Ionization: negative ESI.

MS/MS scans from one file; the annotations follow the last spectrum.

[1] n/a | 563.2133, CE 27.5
Mz 85.029 Int 8 C4H5O2- | Mz 87.009 Int 3 | Mz 93.035 Int 11 C6H5O- | Mz 108.022 Int 4 | Mz 109.030 Int 2 | Mz 124.017 Int 3 | Mz 133.029 Int 3 | Mz 134.037 Int 7 | Mz 135.045 Int 75 C8H7O2- | Mz 136.053 Int 14 C8H8O2-• | Mz 150.032 Int 2 | Mz 151.040 Int 7 C8H7O3- | Mz 160.017 Int 3 | Mz 161.024 Int 3 | Mz 162.032 Int 2 | Mz 173.045 Int 8 C7H9O5- | Mz 179.035 Int 17 C9H7O4- | Mz 180.043 Int 2 | Mz 191.056 Int 100 C7H11O6- | Mz 228.043 Int 2 | Mz 307.083 Int 3 | Mz 308.090 Int 13 C15H16O7-• | Mz 309.148 Int 3 | Mz 327.160 Int 9 C20H23O4- | Mz 343.155 Int 4 | Mz 345.170 Int 3 | Mz 351.071 Int 2 | Mz 352.080 Int 12 C16H16O9-• | Mz 353.139 Int 5 C21H21O5- | Mz 371.150 Int 49 C21H23O6- loss of C7H12O6 | Mz 563.213 Int 16 precursor.
[2] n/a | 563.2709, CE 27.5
Mz 55.019 Int 1 | Mz 57.034 Int 1 | Mz 59.014 Int 27 C2H3O2- | Mz 61.988 Int 10 | Mz 69.034 Int 1 | Mz 71.014 Int 26 C3H3O2- | Mz 73.029 Int 10 C3H5O2- | Mz 83.014 Int 3 C4H3O2- | Mz 85.029 Int 12 C4H5O2- | Mz 87.009 Int 3 C3H3O3- | Mz 87.045 Int 2 C4H7O2- | Mz 89.024 Int 18 C3H5O3- | Mz 93.034 Int 3 C6H5O- | Mz 95.014 Int 1 | Mz 97.030 Int 2 C5H5O2- | Mz 99.009 Int 9 C4H3O3- | Mz 101.024 Int 16 C4H5O3- | Mz 113.024 Int 6 C5H5O3- | Mz 115.040 Int 1 | Mz 119.035 Int 2 | Mz 125.024 Int 2 C6H5O3- | Mz 127.040 Int 1 | Mz 131.035 Int 2 C5H7O4- | Mz 133.030 Int 1 | Mz 149.046 Int 2 C5H9O5- | Mz 151.003 Int 1 | Mz 161.025 Int 2 | Mz 161.045 Int 2 C6H9O5- | Mz 173.045 Int 1 | Mz 191.056 Int 46 C7H11O6- | Mz 283.134 Int 2 C18H19O3- | Mz 327.160 Int 4 | Mz 345.169 Int 1 | Mz 353.140 Int 1 | Mz 371.150 Int 16 | Mz 563.271 Int 100 precursor.
[3] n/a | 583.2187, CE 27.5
Mz 59.014 Int 7 C2H3O2- | Mz 61.988 Int 16 | Mz 71.014 Int 5 C3H3O2- | Mz 85.030 Int 3 | Mz 89.024 Int 4 C3H5O3- | Mz 93.035 Int 5 C6H5O- | Mz 101.024 Int 3 | Mz 113.024 Int 2 | Mz 121.029 Int 4 C7H5O2- | Mz 122.037 Int 16 C7H6O2-• | Mz 133.030 Int 3 | Mz 135.046 Int 3 | Mz 149.024 Int 16 C8H5O3- | Mz 150.032 Int 94 C8H6O3-• | Mz 152.012 Int 2 | Mz 161.024 Int 3 | Mz 164.048 Int 4 | Mz 165.056 Int 100 C9H9O3- | Mz 166.059 Int 2 | Mz 180.043 Int 8 | Mz 191.056 Int 4 | Mz 195.066 Int 77 C10H11O4- | Mz 268.073 Int 3 | Mz 312.064 Int 2 | Mz 323.094 Int 4 | Mz 324.100 Int 2 | Mz 327.088 Int 5 C18H15O6- | Mz 339.087 Int 8 | Mz 342.111 Int 5 | Mz 354.111 Int 4 | Mz 357.135 Int 26 C20H21O6- | Mz 369.134 Int 29 C21H21O6- | Mz 429.102 Int 2 | Mz 523.349 Int 2.
[4] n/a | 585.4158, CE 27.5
Mz 125.097 Int 2 | Mz 195.139 Int 3 | Mz 223.134 Int 3 | Mz 247.206 Int 4 | Mz 275.201 Int 2 | Mz 291.197 Int 26 C18H27O3- | Mz 293.212 Int 35 C18H29O3- | Mz 309.207 Int 100 C18H29O4- | Mz 310.210 Int 4 | Mz 567.405 Int 8 C36H55O5- loss of H2O | Mz 585.416 Int 7 precursor.
[5] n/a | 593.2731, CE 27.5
Mz 78.959 Int 62 O3P- | Mz 96.970 Int 11 H2O4P- | Mz 152.996 Int 96 C3H6O5P- | Mz 171.007 Int 3 | Mz 223.001 Int 11 C6H8O7P- | Mz 241.012 Int 26 C6H10O8P- | Mz 277.217 Int 48 C18H29O2- | Mz 278.220 Int 2 | Mz 315.049 Int 15 C9H16O10P- | Mz 593.273 Int 100 precursor.
[6] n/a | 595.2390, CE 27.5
Mz 59.014 Int 100 C2H3O2- | Mz 61.988 Int 7 | Mz 65.003 Int 4 C4HO- | Mz 71.014 Int 12 C3H3O2- | Mz 73.029 Int 4 C3H5O2- | Mz 85.030 Int 5 C4H5O2- | Mz 99.045 Int 5 C5H7O2- | Mz 101.024 Int 11 C4H5O3- | Mz 107.014 Int 6 | Mz 113.025 Int 5 C5H5O3- | Mz 117.035 Int 6 C8H5O- | Mz 119.050 Int 29 C8H7O- | Mz 133.029 Int 4 C8H5O2- | Mz 133.066 Int 9 C9H9O- | Mz 135.045 Int 19 C8H7O2- | Mz 145.029 Int 30 C9H5O2- | Mz 151.004 Int 26 | Mz 161.024 Int 7 C9H5O3- | Mz 161.061 Int 18 C10H9O2- | Mz 163.040 Int 29 C9H7O3- | Mz 177.056 Int 7 C10H9O3- | Mz 191.056 Int 5 C7H11O6- | Mz 205.051 Int 18 C11H9O4- | Mz 207.140 Int 6 C13H19O2- | Mz 209.118 Int 16 C12H17O3- | Mz 235.061 Int 11 C12H11O5- | Mz 265.072 Int 22 C13H13O6- | Mz 269.046 Int 9 C15H9O5- | Mz 269.139 Int 63 C14H21O5- | Mz 285.041 Int 7 C15H9O6- | Mz 287.056 Int 21 C15H11O6- | Mz 325.093 Int 7 C15H17O8- | Mz 373.274 Int 7 | Mz 449.203 Int 13 C20H33O11- loss of C9H6O2 | Mz 535.328 Int 28 | Mz 595.243 Int 55 precursor.
[7] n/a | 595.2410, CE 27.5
Mz 59.014 Int 43 C2H3O2- | Mz 68.998 Int 5 C3HO2- | Mz 69.035 Int 4 C4H5O- | Mz 71.014 Int 9 C3H3O2- | Mz 89.024 Int 9 C3H5O3- | Mz 99.045 Int 6 C5H7O2- | Mz 101.025 Int 13 C4H5O3- | Mz 113.025 Int 4 | Mz 117.035 Int 7 C8H5O- | Mz 119.050 Int 45 C8H7O- | Mz 121.030 Int 3 | Mz 133.066 Int 15 C9H9O- | Mz 145.030 Int 39 C9H5O2- | Mz 161.061 Int 28 C10H9O2- | Mz 163.040 Int 44 C9H7O3- | Mz 165.128 Int 4 | Mz 177.056 Int 13 C10H9O3- | Mz 191.056 Int 7 C7H11O6- | Mz 205.050 Int 31 C11H9O4- | Mz 207.139 Int 8 C13H19O2- | Mz 209.118 Int 23 C12H17O3- | Mz 225.150 Int 4 C13H21O3- | Mz 235.061 Int 13 C12H11O5- | Mz 251.129 Int 5 C14H19O4- | Mz 265.072 Int 32 C13H13O6- | Mz 269.139 Int 100 C14H21O5- | Mz 284.034 Int 4 | Mz 285.040 Int 27 | Mz 286.043 Int 16 | Mz 287.046 Int 11 | Mz 325.092 Int 13 | Mz 403.176 Int 4 | Mz 449.203 Int 23 C20H33O11- loss of C9H6O2 | Mz 493.171 Int 5 | Mz 525.162 Int 17 C24H29O13- loss of C5H10 | Mz 595.240 Int 79 precursor.
[8] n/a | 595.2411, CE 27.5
Mz 59.014 Int 74 C2H3O2- | Mz 68.998 Int 2 | Mz 71.014 Int 15 C3H3O2- | Mz 73.030 Int 3 | Mz 85.029 Int 17 C4H5O2- | Mz 87.009 Int 3 | Mz 89.024 Int 19 C3H5O3- | Mz 93.035 Int 5 C6H5O- | Mz 101.024 Int 12 C4H5O3- | Mz 113.024 Int 6 C5H5O3- | Mz 119.035 Int 6 C4H7O4- | Mz 127.040 Int 3 | Mz 133.030 Int 3 | Mz 161.024 Int 9 C9H5O3- | Mz 161.045 Int 3 | Mz 179.057 Int 3 | Mz 191.056 Int 100 C7H11O6- | Mz 199.039 Int 4 | Mz 200.048 Int 4 | Mz 227.035 Int 3 | Mz 269.046 Int 4 | Mz 283.134 Int 2 | Mz 285.040 Int 7 C15H9O6- | Mz 286.044 Int 4 | Mz 299.129 Int 2 | Mz 311.129 Int 6 C19H19O4- | Mz 327.159 Int 5 | Mz 329.139 Int 5 C19H21O5- | Mz 353.139 Int 10 C21H21O5- | Mz 359.187 Int 6 C21H27O5- | Mz 371.150 Int 15 C21H23O6- | Mz 403.176 Int 49 C22H27O7- loss of C7H12O6 | Mz 404.180 Int 2 | Mz 517.209 Int 3 | Mz 525.161 Int 4 C24H29O13- loss of C5H10 | Mz 563.211 Int 2.
[9] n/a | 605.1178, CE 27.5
Mz 58.996 Int 14 C2H3S- | Mz 59.014 Int 19 C2H3O2- | Mz 60.975 Int 8 CHOS- | Mz 65.040 Int 2 | Mz 68.998 Int 6 C3HO2- | Mz 69.035 Int 19 C4H5O- | Mz 71.014 Int 18 C3H3O2- | Mz 73.029 Int 4 C3H5O2- | Mz 74.991 Int 4 C2H3OS- | Mz 89.024 Int 10 C3H5O3- | Mz 93.035 Int 10 C6H5O- | Mz 96.960 Int 4 HO4S- | Mz 101.024 Int 19 C4H5O3- | Mz 102.986 Int 100 C3H3O2S- | Mz 113.024 Int 5 C5H5O3- | Mz 115.004 Int 13 C4H3O4- | Mz 117.019 Int 5 C4H5O4- | Mz 119.035 Int 4 | Mz 121.029 Int 3 | Mz 133.030 Int 3 | Mz 135.045 Int 3 | Mz 146.976 Int 3 | Mz 153.001 Int 2 | Mz 153.056 Int 29 C8H9O3- | Mz 161.024 Int 15 C9H5O3- | Mz 165.056 Int 2 | Mz 179.035 Int 3 | Mz 181.050 Int 4 | Mz 195.066 Int 2 | Mz 225.040 Int 2 | Mz 283.066 Int 2 | Mz 443.156 Int 8 C20H27O11- loss of C4H2O5S | Mz 445.117 Int 3 | Mz 457.135 Int 77 C20H25O12- loss of C4H4O4S | Mz 458.137 Int 3 | Mz 489.107 Int 7.
[10] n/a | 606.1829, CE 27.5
Mz 59.014 Int 5 C2H3O2- | Mz 61.988 Int 6 | Mz 96.960 Int 2 | Mz 118.066 Int 3 | Mz 128.051 Int 21 C9H6N- | Mz 131.038 Int 5 | Mz 132.046 Int 7 C8H6NO- | Mz 133.029 Int 6 C8H5O2- | Mz 135.045 Int 5 C8H7O2- | Mz 144.046 Int 42 C9H6NO- | Mz 146.061 Int 54 C9H8NO- | Mz 161.024 Int 10 C9H5O3- | Mz 172.040 Int 2 | Mz 173.046 Int 2 | Mz 174.056 Int 27 C10H8NO2- | Mz 179.035 Int 3 | Mz 191.056 Int 3 | Mz 218.046 Int 100 C11H8NO4- | Mz 219.049 Int 2 | Mz 284.032 Int 2 | Mz 285.040 Int 10 C15H9O6- | Mz 606.179 Int 2 precursor.
[11] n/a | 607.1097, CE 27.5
Mz 59.014 Int 4 C2H3O2- | Mz 65.003 Int 1 C4HO- | Mz 71.014 Int 2 C3H3O2- | Mz 89.025 Int 4 C3H5O3- | Mz 101.024 Int 2 C4H5O3- | Mz 107.014 Int 1 | Mz 133.030 Int 5 C8H5O2- | Mz 135.045 Int 1 C8H7O2- | Mz 145.029 Int 2 C9H5O2- | Mz 149.045 Int 3 C5H9O5- | Mz 151.004 Int 5 | Mz 159.009 Int 2 | Mz 161.024 Int 4 C9H5O3- | Mz 175.040 Int 2 C10H7O3- | Mz 179.034 Int 1 C9H7O4- | Mz 191.056 Int 1 C7H11O6- | Mz 199.040 Int 2 C12H7O3- | Mz 201.019 Int 2 | Mz 214.027 Int 3 | Mz 215.035 Int 1 C12H7O4- | Mz 217.050 Int 2 | Mz 218.046 Int 1 | Mz 242.022 Int 11 | Mz 243.030 Int 11 C13H7O5- | Mz 255.030 Int 12 | Mz 270.017 Int 7 | Mz 271.024 Int 6 | Mz 283.025 Int 7 | Mz 284.032 Int 4 C15H8O6-• | Mz 285.040 Int 22 C15H9O6- | Mz 298.013 Int 4 | Mz 299.020 Int 6 | Mz 403.045 Int 2 | Mz 547.276 Int 2 | Mz 579.113 Int 2 | Mz 607.109 Int 100 precursor.
[12] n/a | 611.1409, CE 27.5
Mz 59.014 Int 9 C2H3O2- | Mz 61.988 Int 3 | Mz 63.024 Int 2 | Mz 107.014 Int 3 | Mz 117.035 Int 5 C8H5O- | Mz 121.030 Int 8 C7H5O2- | Mz 123.045 Int 4 | Mz 125.024 Int 4 | Mz 133.030 Int 6 C8H5O2- | Mz 135.045 Int 5 C8H7O2- | Mz 145.029 Int 2 | Mz 149.025 Int 5 C8H5O3- | Mz 151.004 Int 6 | Mz 161.024 Int 5 C9H5O3- | Mz 167.035 Int 3 | Mz 179.035 Int 4 | Mz 209.045 Int 3 | Mz 209.082 Int 4 C11H13O4- | Mz 251.056 Int 5 C12H11O6- | Mz 269.045 Int 100 C15H9O5- | Mz 270.049 Int 3 | Mz 281.043 Int 4 | Mz 284.032 Int 16 C15H8O6-• | Mz 285.040 Int 71 C15H9O6- | Mz 286.043 Int 3 | Mz 311.078 Int 6 C14H15O8- | Mz 341.088 Int 8 C15H17O9- | Mz 447.093 Int 4 C21H19O11- loss of C9H8O3 | Mz 449.088 Int 5 C24H17O9- loss of C6H10O5 | Mz 489.104 Int 19 C23H21O12- loss of C7H6O2 | Mz 581.130 Int 3 | Mz 593.130 Int 23 C30H25O13- loss of H2O | Mz 611.141 Int 8 precursor.
[13] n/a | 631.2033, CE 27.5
Mz 59.014 Int 16 C2H3O2- | Mz 61.988 Int 9 | Mz 65.003 Int 7 C4HO- | Mz 71.014 Int 11 C3H3O2- | Mz 83.050 Int 5 C5H7O- | Mz 97.029 Int 9 C5H5O2- | Mz 101.025 Int 6 C4H5O3- | Mz 107.014 Int 10 | Mz 109.066 Int 43 C7H9O- | Mz 125.025 Int 10 C6H5O3- | Mz 134.038 Int 13 C8H6O2-• | Mz 135.045 Int 16 C8H7O2- | Mz 136.017 Int 7 | Mz 151.004 Int 44 | Mz 161.024 Int 10 C9H5O3- | Mz 163.113 Int 22 C11H15O- | Mz 164.012 Int 26 | Mz 174.032 Int 9 | Mz 175.003 Int 7 | Mz 177.019 Int 5 C9H5O4- | Mz 181.124 Int 9 C11H17O2- | Mz 191.056 Int 9 C7H11O6- | Mz 199.040 Int 16 C12H7O3- | Mz 199.097 Int 6 C10H15O4- | Mz 201.019 Int 9 | Mz 207.103 Int 55 C12H15O3- | Mz 225.113 Int 19 C12H17O4- | Mz 241.050 Int 10 C14H9O4- | Mz 242.058 Int 6 | Mz 257.045 Int 6 | Mz 285.040 Int 45 C15H9O6- | Mz 286.048 Int 32 C15H10O6-• | Mz 448.101 Int 19 C21H20O11-• | Mz 469.150 Int 100 C25H25O9- loss of C6H10O5 | Mz 470.154 Int 5 | Mz 595.370 Int 9.
[14] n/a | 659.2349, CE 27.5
Mz 65.003 Int 9 C4HO- | Mz 83.014 Int 4 | Mz 107.014 Int 13 | Mz 125.024 Int 10 C6H5O3- | Mz 134.038 Int 6 | Mz 148.053 Int 10 C9H8O2-• | Mz 151.004 Int 53 | Mz 160.017 Int 3 | Mz 174.069 Int 2 | Mz 175.004 Int 5 | Mz 176.048 Int 2 | Mz 177.019 Int 5 C9H5O4- | Mz 191.057 Int 2 | Mz 257.155 Int 23 C17H21O2- | Mz 273.186 Int 2 | Mz 285.041 Int 3 | Mz 299.165 Int 23 C19H23O3- | Mz 317.176 Int 19 C19H25O4- | Mz 327.160 Int 8 C20H23O4- | Mz 343.156 Int 8 C20H23O5- | Mz 345.171 Int 38 C20H25O5- | Mz 346.174 Int 2 | Mz 371.150 Int 23 C21H23O6- | Mz 497.182 Int 100 C27H29O9- loss of C6H10O5 | Mz 498.186 Int 7 | Mz 539.191 Int 3 | Mz 659.235 Int 33 precursor.
[15] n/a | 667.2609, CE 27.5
Mz 59.014 Int 25 C2H3O2- | Mz 71.014 Int 18 C3H3O2- | Mz 85.029 Int 14 C4H5O2- | Mz 89.024 Int 7 C3H5O3- | Mz 101.024 Int 15 C4H5O3- | Mz 116.929 Int 18 | Mz 133.030 Int 7 C8H5O2- | Mz 135.045 Int 9 C8H7O2- | Mz 145.030 Int 7 C9H5O2- | Mz 161.025 Int 15 C9H5O3- | Mz 172.053 Int 25 C11H8O2-• | Mz 173.045 Int 9 C7H9O5- | Mz 185.061 Int 9 C12H9O2- | Mz 191.056 Int 8 C7H11O6- | Mz 200.048 Int 7 | Mz 227.035 Int 22 C13H7O4- | Mz 228.043 Int 10 C13H8O4-• | Mz 283.134 Int 88 C18H19O3- | Mz 301.144 Int 25 C18H21O4- | Mz 309.150 Int 14 C20H21O3- | Mz 311.128 Int 11 | Mz 327.125 Int 48 C19H19O5- | Mz 327.160 Int 9 C20H23O4- | Mz 329.139 Int 7 C19H21O5- | Mz 345.133 Int 17 | Mz 353.139 Int 10 | Mz 371.150 Int 100 C21H23O6- | Mz 387.144 Int 11 | Mz 447.166 Int 11 C23H27O9- | Mz 491.193 Int 16 C25H31O10- loss of C7H12O5 | Mz 507.188 Int 12 C25H31O11- loss of C7H12O4 | Mz 549.198 Int 33 C27H33O12- loss of C5H10O3 | Mz 551.214 Int 17 C27H35O12- loss of C5H8O3 | Mz 593.223 Int 38 | Mz 623.234 Int 14 C30H39O14- loss of C2H4O | Mz 667.260 Int 41 precursor.
[16] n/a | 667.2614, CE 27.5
Mz 57.034 Int 3 | Mz 59.014 Int 29 C2H3O2- | Mz 61.988 Int 5 | Mz 71.014 Int 25 C3H3O2- | Mz 73.029 Int 12 C3H5O2- | Mz 83.014 Int 6 C4H3O2- | Mz 85.030 Int 15 C4H5O2- | Mz 87.009 Int 2 | Mz 89.024 Int 9 C3H5O3- | Mz 93.035 Int 12 C6H5O- | Mz 96.960 Int 3 | Mz 99.009 Int 5 C4H3O3- | Mz 101.024 Int 26 C4H5O3- | Mz 111.045 Int 6 C6H7O2- | Mz 113.025 Int 9 C5H5O3- | Mz 116.929 Int 11 | Mz 119.050 Int 11 C8H7O- | Mz 133.030 Int 4 C8H5O2- | Mz 135.045 Int 8 C8H7O2- | Mz 137.024 Int 3 | Mz 145.029 Int 8 C9H5O2- | Mz 155.035 Int 7 C7H7O4- | Mz 161.024 Int 9 C9H5O3- | Mz 161.046 Int 3 | Mz 163.040 Int 9 C9H7O3- | Mz 173.046 Int 33 C7H9O5- | Mz 177.019 Int 3 | Mz 179.035 Int 5 C9H7O4- | Mz 191.056 Int 9 C7H11O6- | Mz 285.040 Int 6 | Mz 319.082 Int 15 | Mz 347.171 Int 55 C16H27O8- | Mz 521.224 Int 100 C23H37O13- loss of C9H6O2 | Mz 522.228 Int 6 | Mz 631.203 Int 3 | Mz 667.255 Int 8 precursor.
[17] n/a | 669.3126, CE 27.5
Mz 59.014 Int 8 C2H3O2- | Mz 61.988 Int 2 | Mz 71.014 Int 5 C3H3O2- | Mz 73.030 Int 1 | Mz 85.030 Int 3 C4H5O2- | Mz 87.009 Int 1 | Mz 89.024 Int 3 C3H5O3- | Mz 101.024 Int 3 C4H5O3- | Mz 113.024 Int 1 | Mz 117.035 Int 1 | Mz 121.030 Int 1 | Mz 131.035 Int 1 | Mz 133.030 Int 15 C8H5O2- | Mz 134.038 Int 11 C8H6O2-• | Mz 135.045 Int 39 C8H7O2- | Mz 136.048 Int 1 | Mz 137.024 Int 3 C7H5O3- | Mz 139.040 Int 1 | Mz 148.053 Int 2 | Mz 150.068 Int 2 | Mz 151.003 Int 1 | Mz 161.024 Int 31 C9H5O3- | Mz 162.028 Int 1 | Mz 178.027 Int 2 | Mz 179.035 Int 25 C9H7O4- | Mz 191.056 Int 1 | Mz 235.061 Int 1 | Mz 285.041 Int 8 C15H9O6- | Mz 329.138 Int 1 | Mz 371.150 Int 3 C21H23O6- | Mz 375.217 Int 4 | Mz 458.144 Int 7 C20H26O12-• | Mz 507.336 Int 1 | Mz 537.270 Int 11 C28H41O10- loss of C5H8O4 | Mz 633.365 Int 1 | Mz 669.311 Int 100 precursor.
[18] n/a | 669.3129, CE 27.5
Mz 59.014 Int 8 C2H3O2- | Mz 61.988 Int 2 | Mz 71.014 Int 7 C3H3O2- | Mz 73.030 Int 3 | Mz 85.029 Int 3 | Mz 89.024 Int 2 | Mz 101.024 Int 6 C4H5O3- | Mz 107.050 Int 2 | Mz 113.025 Int 2 | Mz 133.030 Int 19 C8H5O2- | Mz 134.038 Int 8 | Mz 135.045 Int 100 C8H7O2- | Mz 136.049 Int 2 | Mz 161.024 Int 48 C9H5O3- | Mz 179.035 Int 58 C9H7O4- | Mz 191.056 Int 3 | Mz 211.134 Int 2 | Mz 283.133 Int 5 | Mz 285.040 Int 3 | Mz 327.124 Int 3 | Mz 371.150 Int 8 C21H23O6- | Mz 471.310 Int 4 | Mz 523.229 Int 3 | Mz 625.253 Int 4 | Mz 669.313 Int 82 precursor.

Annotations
1 (563.2133): The ion is C28H35O12-. Likely class: Organooxygen compounds.
2 (563.2709): The ion is C26H43O13-.
3 (583.2187): The ion is C31H35O11-. Estimated probability 1.00.
4 (585.4158): The ion is C36H57O6-. Estimated probability 0.94.
5 (593.2731): Level 3: LPI 18:3 | C27H47O12P | [M-H]-.
6 (595.2390): Ion C29H39O13-, likely [M-H]- of C29H40O13; structure open.
7 (595.2410): Ion C29H39O13-, likely [M-H]- of C29H40O13; structure open.
8 (595.2411): The ion is C29H39O13-. Estimated probability 0.97.
9 (605.1178): Formula only (level 4): C24H30O16S, [M-H]-.
10 (606.1829): Formula C28H33NO14 ([M-H]-), rings plus double bonds: 13. No structure assigned.
11 (607.1097): Ion C30H23O14-, likely [M-H]- of C30H24O14; structure open. Likely class: Flavonoids. Estimated probability 0.98.
12 (611.1409): Ion C30H27O14-, likely [M-H]- of C30H28O14; structure open.
13 (631.2033): Ion C31H35O14-, likely [M-H]- of C31H36O14; structure open. Estimated probability 0.78.
14 (659.2349): Ion C33H39O14-, likely [M-H]- of C33H40O14; structure open.
15 (667.2609): The ion is C32H43O15-. Estimated probability 0.92.
16 (667.2614): Ion C32H43O15-, likely [M-H]- of C32H44O15; structure open.
17 (669.3126): Ion C33H49O14-, likely [M-H]- of C33H50O14; structure open. Estimated probability 0.96.
18 (669.3129): Ion C33H49O14-, likely [M-H]- of C33H50O14; structure open.
